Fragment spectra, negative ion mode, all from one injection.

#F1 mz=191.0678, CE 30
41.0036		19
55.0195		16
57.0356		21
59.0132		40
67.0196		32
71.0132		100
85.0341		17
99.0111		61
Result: Likely formula C9H14O3 ([M+Na-2H]-, ion C9H12NaO3-). This ion alone may not settle the call. Observed at 1.7 min.
Annotated peaks: 41.0036: C2HO-; 55.0195: C3H3O-; 57.0356: C3H5O-; 59.0132: C2H3O2-; 67.0196: C4H3O-; 71.0132: C3H3O2-

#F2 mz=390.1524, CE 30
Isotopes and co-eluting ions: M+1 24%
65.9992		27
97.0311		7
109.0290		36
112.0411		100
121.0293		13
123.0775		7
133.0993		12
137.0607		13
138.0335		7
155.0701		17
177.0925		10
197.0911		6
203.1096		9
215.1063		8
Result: Likely formula C20H25NO7 ([M-H]-, ion C20H24NO7-). Observed at 1.8 min.
Annotated peaks: 65.9992: C3NO-; 109.0290: C6H5O2-; 112.0411: C5H6NO2-; 121.0293: C7H5O2-; 137.0607: C8H9O2-; 155.0701: C8H11O3-; 177.0925: C11H13O2-; 215.1063: C14H15O2-

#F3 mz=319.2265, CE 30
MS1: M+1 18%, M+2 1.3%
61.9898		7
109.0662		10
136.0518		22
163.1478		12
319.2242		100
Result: Composition C20H31O3-; not identified further. Observed at 1.8 min.
Annotated peaks: 109.0662: C7H9O-; 163.1478: C12H19-; 319.2242: C20H31O3- (precursor)

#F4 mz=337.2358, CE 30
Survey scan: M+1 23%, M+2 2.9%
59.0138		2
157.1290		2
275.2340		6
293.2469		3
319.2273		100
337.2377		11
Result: Likely formula C20H34O4 ([M-H]-, ion C20H33O4-). Observed at 1.8 min.
Annotated peaks: 319.2273: C20H31O3- (H2O lost); 337.2377: C20H33O4- (precursor)

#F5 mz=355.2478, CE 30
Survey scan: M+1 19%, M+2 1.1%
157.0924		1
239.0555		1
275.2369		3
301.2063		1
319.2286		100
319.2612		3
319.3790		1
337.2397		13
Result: Likely formula C20H36O5 ([M-H]-, ion C20H35O5-). Likely class: Fatty Acyls. Observed at 1.8 min.
Structure candidates for C20H36O5 [M-H]-, most likely first: 13,14-dihydro Prostaglandin E1, CCCCCC(O)CCC1C(O)CC(=O)C1CCCCCCC(=O)O (12%); not listed (88%)
Annotated peaks: 319.2286: C20H31O3- (2 H2O lost); 337.2397: C20H33O4- (H2O lost)

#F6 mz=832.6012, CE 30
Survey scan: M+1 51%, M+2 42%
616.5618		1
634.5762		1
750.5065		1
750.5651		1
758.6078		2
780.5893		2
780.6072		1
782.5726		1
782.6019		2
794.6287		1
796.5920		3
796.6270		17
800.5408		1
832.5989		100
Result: Lipid HexCer 40:2;O3 (C46H87NO9, [M+Cl]-); chains and positions are not fixed. This ion alone may not settle the call. Observed at 1.8 min.
Annotated peaks: 634.5762: C40H76NO4-; 750.5651: C41H81ClNO8- (C5H6O lost); 758.6078: C44H85ClNO6- (C2H2O3 lost); 782.5726: C45H81ClNO7- (CH6O2 lost); 796.5920: C46H83ClNO7- (2 H2O lost); 796.6270: C46H86NO9- (HCl lost); 832.5989: C46H87ClNO9- (precursor)

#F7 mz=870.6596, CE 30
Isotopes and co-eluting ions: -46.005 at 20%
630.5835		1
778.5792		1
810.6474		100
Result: Composition C49H92NO11-; not identified further. Likely class: Sphingolipids. This ion alone may not settle the call. Observed at 1.8 min.
Annotated peaks: 810.6474: C47H88NO9- (C2H4O2 lost)

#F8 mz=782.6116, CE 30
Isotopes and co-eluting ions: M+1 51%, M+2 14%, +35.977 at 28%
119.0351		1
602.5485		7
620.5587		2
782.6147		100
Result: Lipid HexCer 39:2;O3 (C45H85NO9, [M-H]-); chains and positions are not fixed. Observed at 1.8 min.
Annotated peaks: 119.0351: C4H7O4-; 602.5485: C39H72NO3-; 620.5587: C39H74NO4-; 782.6147: C45H84NO9- (precursor)

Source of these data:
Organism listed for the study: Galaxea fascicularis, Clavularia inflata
Instrument: ABI Sciex 6600 TripleTOF
Material: whole coral holobiont
Time: 72 h
Treatment: heat stress (33 °C)
Method: HILIC, negative mode
Sample: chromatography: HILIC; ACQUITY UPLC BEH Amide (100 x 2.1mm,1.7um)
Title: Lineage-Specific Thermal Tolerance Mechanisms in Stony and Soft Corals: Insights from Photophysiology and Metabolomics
